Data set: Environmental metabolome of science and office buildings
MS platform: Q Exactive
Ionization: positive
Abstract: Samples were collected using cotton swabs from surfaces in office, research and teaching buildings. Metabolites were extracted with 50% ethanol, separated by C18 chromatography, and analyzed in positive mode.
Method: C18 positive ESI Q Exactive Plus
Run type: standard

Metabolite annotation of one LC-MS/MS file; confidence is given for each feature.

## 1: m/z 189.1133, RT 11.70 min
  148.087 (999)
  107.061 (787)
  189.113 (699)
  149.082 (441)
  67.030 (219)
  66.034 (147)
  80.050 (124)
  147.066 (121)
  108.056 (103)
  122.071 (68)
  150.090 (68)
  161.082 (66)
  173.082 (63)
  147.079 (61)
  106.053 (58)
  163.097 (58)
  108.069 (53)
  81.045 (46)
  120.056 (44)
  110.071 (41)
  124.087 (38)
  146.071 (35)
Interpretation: Ion formula C10H13N4+; adduct and structure open. Confidence 0.97.
Assigned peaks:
  66.034 C4H4N+
  67.030 C3H3N2+
  80.050 C5H6N+
  81.045 C4H5N2+
  107.061 C6H7N2+ loss of C4H6N2
  108.056 C5H6N3+ loss of C5H7N
  110.071 C5H8N3+ loss of C5H5N
  120.056 C6H6N3+ loss of C4H7N
  122.071 C6H8N3+ loss of C4H5N
  147.066 C7H7N4+ loss of C3H6
  148.087 C8H10N3+ loss of C2H3N
  149.082 C7H9N4+ loss of C3H4
  161.082 C8H9N4+ loss of C2H4
  163.097 C8H11N4+ loss of C2H2
  173.082 C9H9N4+ loss of CH4
  189.113 C10H13N4+ precursor

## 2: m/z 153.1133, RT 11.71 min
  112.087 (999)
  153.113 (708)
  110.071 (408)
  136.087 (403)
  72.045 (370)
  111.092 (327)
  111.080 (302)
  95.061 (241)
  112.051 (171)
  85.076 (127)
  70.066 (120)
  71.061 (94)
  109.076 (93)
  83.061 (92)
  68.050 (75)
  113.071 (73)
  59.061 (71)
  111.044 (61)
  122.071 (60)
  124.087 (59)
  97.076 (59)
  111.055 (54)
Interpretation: Ion formula C7H13N4+; adduct and structure open. Confidence 1.00.
Assigned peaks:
  59.061 C2H7N2+ loss of C5H6N2
  68.050 C4H6N+ loss of C3H7N3
  70.066 C4H8N+ loss of C3H5N3
  71.061 C3H7N2+ loss of C4H6N2
  83.061 C4H7N2+ loss of C3H6N2
  85.076 C4H9N2+ loss of C3H4N2
  95.061 C5H7N2+ loss of C2H6N2
  97.076 C5H9N2+ loss of C2H4N2
  109.076 C6H9N2+ loss of CH4N2
  110.071 C5H8N3+ loss of C2H5N
  111.092 C6H11N2+ loss of CH2N2
  112.087 C5H10N3+ loss of C2H3N
  122.071 C6H8N3+ loss of CH5N
  124.087 C6H10N3+ loss of CH3N
  136.087 C7H10N3+ loss of NH3
  153.113 C7H13N4+ precursor

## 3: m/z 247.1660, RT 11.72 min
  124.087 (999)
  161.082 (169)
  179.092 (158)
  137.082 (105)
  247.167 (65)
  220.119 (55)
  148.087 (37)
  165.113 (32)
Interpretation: Ion formula C12H19N6+; adduct and structure open. Confidence 0.97.
Assigned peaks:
  124.087 C6H10N3+
  137.082 C6H9N4+
  161.082 C8H9N4+ loss of C4H10N2
  247.167 C12H19N6+ precursor

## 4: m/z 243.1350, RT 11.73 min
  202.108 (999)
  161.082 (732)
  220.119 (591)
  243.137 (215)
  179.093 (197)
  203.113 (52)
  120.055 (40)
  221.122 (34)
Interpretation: Ion formula C12H15N6+; adduct and structure open. This ion alone may not settle the call. Confidence 0.97.
Assigned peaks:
  120.055 C6H6N3+
  161.082 C8H9N4+ loss of C4H6N2
  202.108 C10H12N5+ loss of C2H3N
  243.137 C12H15N6+ precursor

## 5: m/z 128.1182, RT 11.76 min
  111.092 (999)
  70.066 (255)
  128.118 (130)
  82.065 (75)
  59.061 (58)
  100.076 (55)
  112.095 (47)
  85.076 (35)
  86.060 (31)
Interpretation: Ion formula C6H14N3+; adduct and structure open. Confidence 1.00.
Chance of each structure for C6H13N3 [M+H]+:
  (2-methyl-1,4,5,6-tetrahydropyrimidin-6-yl)methanamine, CC1=NCCC(CN)N1 (0.12)
  3-(3-aminopropylamino)propanenitrile, N#CCCNCCCN (0.06)
  not listed (0.82)
Assigned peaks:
  59.061 C2H7N2+ loss of C4H7N
  70.066 C4H8N+ loss of C2H6N2
  82.065 C5H8N+ loss of CH6N2
  111.092 C6H11N2+ loss of NH3
  128.118 C6H14N3+ precursor

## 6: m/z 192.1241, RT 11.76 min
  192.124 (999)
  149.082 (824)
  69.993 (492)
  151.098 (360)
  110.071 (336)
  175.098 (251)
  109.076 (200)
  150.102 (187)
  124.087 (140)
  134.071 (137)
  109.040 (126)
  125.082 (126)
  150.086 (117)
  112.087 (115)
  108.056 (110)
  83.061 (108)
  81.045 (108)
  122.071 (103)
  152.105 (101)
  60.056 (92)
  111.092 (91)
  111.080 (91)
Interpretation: Ion formula C9H14N5+; adduct and structure open. Confidence 0.98.
Assigned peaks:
  81.045 C4H5N2+
  83.061 C4H7N2+
  108.056 C5H6N3+ loss of C4H8N2
  109.076 C6H9N2+ loss of C3H5N3
  110.071 C5H8N3+ loss of C4H6N2
  111.092 C6H11N2+ loss of C3H3N3
  112.087 C5H10N3+ loss of C4H4N2
  122.071 C6H8N3+ loss of C3H6N2
  124.087 C6H10N3+ loss of C3H4N2
  125.082 C5H9N4+ loss of C4H5N
  134.071 C7H8N3+ loss of C2H6N2
  149.082 C7H9N4+ loss of C2H5N
  150.102 C8H12N3+ loss of CH2N2
  151.098 C7H11N4+ loss of C2H3N
  152.105 C7H12N4+•
  175.098 C9H11N4+ loss of NH3
  192.124 C9H14N5+ precursor

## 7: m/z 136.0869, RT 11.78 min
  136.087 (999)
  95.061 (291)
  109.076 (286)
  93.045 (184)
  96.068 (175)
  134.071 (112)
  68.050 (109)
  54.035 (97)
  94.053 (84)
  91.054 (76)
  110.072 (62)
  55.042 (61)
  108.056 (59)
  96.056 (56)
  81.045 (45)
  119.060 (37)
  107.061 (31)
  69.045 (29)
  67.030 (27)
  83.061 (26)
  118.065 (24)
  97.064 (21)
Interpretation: Ion formula C7H10N3+; adduct and structure open. Confidence 0.94.
Assigned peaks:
  54.035 C3H4N+ loss of C4H6N2
  67.030 C3H3N2+ loss of C4H7N
  68.050 C4H6N+ loss of C3H4N2
  69.045 C3H5N2+ loss of C4H5N
  81.045 C4H5N2+ loss of C3H5N
  83.061 C4H7N2+ loss of C3H3N
  93.045 C5H5N2+ loss of C2H5N
  94.053 C5H6N2+•
  95.061 C5H7N2+ loss of C2H3N
  96.056 C4H6N3+ loss of C3H4
  107.061 C6H7N2+ loss of CH3N
  108.056 C5H6N3+ loss of C2H4
  109.076 C6H9N2+ loss of HCN
  110.072 C5H8N3+ loss of C2H2
  119.060 C7H7N2+ loss of NH3
  136.087 C7H10N3+ precursor

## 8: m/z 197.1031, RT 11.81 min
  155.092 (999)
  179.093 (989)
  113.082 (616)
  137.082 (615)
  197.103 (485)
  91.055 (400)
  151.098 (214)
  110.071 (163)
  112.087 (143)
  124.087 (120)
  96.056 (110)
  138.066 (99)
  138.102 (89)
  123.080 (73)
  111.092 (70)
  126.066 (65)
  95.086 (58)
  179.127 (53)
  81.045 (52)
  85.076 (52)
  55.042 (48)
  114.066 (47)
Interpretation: Ion C8H13N4O2+, likely [M+H]+ of C8H12N4O2; structure open. Confidence 0.90.
Assigned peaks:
  81.045 C4H5N2+
  85.076 C4H9N2+
  96.056 C4H6N3+
  110.071 C5H8N3+ loss of C3H5NO2
  111.092 C6H11N2+ loss of C2H2N2O2
  112.087 C5H10N3+ loss of C3H3NO2
  113.082 C4H9N4+ loss of C4H4O2
  114.066 C4H8N3O+ loss of C4H5NO
  124.087 C6H10N3+ loss of C2H3NO2
  126.066 C5H8N3O+ loss of C3H5NO
  137.082 C6H9N4+ loss of C2H4O2
  138.066 C6H8N3O+ loss of C2H5NO
  138.102 C7H12N3+ loss of CHNO2
  151.098 C7H11N4+ loss of CH2O2
  155.092 C6H11N4O+ loss of C2H2O
  179.093 C8H11N4O+ loss of H2O
  197.103 C8H13N4O2+ precursor

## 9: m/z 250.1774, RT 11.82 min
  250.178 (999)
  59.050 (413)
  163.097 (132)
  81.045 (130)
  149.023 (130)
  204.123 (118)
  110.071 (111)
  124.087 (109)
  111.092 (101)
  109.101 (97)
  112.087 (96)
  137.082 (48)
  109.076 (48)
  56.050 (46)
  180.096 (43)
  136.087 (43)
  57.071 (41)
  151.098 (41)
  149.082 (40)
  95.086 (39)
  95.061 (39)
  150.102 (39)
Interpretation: Ion formula C13H25NNaO2+; adduct and structure open. This ion alone may not settle the call. Confidence 0.95.
Assigned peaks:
  56.050 C3H6N+
  57.071 C4H9+
  59.050 C3H7O+
  95.086 C7H11+
  109.101 C8H13+
  250.178 C13H25NNaO2+ precursor

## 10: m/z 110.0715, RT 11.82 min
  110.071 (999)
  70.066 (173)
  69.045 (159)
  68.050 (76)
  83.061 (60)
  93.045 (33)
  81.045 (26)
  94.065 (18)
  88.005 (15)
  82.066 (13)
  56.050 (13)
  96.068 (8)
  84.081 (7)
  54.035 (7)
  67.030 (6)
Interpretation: Ion formula C5H8N3+; adduct and structure open. Confidence 1.00.
Assigned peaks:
  54.035 C3H4N+ loss of C2H4N2
  56.050 C3H6N+ loss of C2H2N2
  68.050 C4H6N+ loss of CH2N2
  69.045 C3H5N2+ loss of C2H3N
  70.066 C4H8N+ loss of CN2
  81.045 C4H5N2+ loss of CH3N
  83.061 C4H7N2+ loss of HCN
  93.045 C5H5N2+ loss of NH3
  110.071 C5H8N3+ precursor

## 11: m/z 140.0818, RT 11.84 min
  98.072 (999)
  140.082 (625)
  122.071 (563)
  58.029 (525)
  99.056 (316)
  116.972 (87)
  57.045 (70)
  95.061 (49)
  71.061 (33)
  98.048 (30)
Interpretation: Ion formula C6H10N3O+; adduct and structure open. Confidence 0.99.
Assigned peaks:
  57.045 C2H5N2+ loss of C4H5NO
  58.029 C2H4NO+ loss of C4H6N2
  95.061 C5H7N2+ loss of CH3NO
  98.072 C4H8N3+ loss of C2H2O
  99.056 C4H7N2O+ loss of C2H3N
  122.071 C6H8N3+ loss of H2O
  140.082 C6H10N3O+ precursor

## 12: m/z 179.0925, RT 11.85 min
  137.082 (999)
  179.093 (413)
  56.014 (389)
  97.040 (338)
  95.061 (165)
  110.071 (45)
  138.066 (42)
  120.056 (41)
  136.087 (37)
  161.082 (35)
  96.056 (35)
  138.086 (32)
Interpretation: Ion formula probably C8H11N4O+. Confidence 0.80.
Assigned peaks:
  56.014 C2H2NO+
  95.061 C5H7N2+ loss of C3H4N2O
  97.040 C4H5N2O+ loss of C4H6N2
  110.071 C5H8N3+ loss of C3H3NO
  120.056 C6H6N3+ loss of C2H5NO
  137.082 C6H9N4+ loss of C2H2O
  138.066 C6H8N3O+ loss of C2H3N
  179.093 C8H11N4O+ precursor
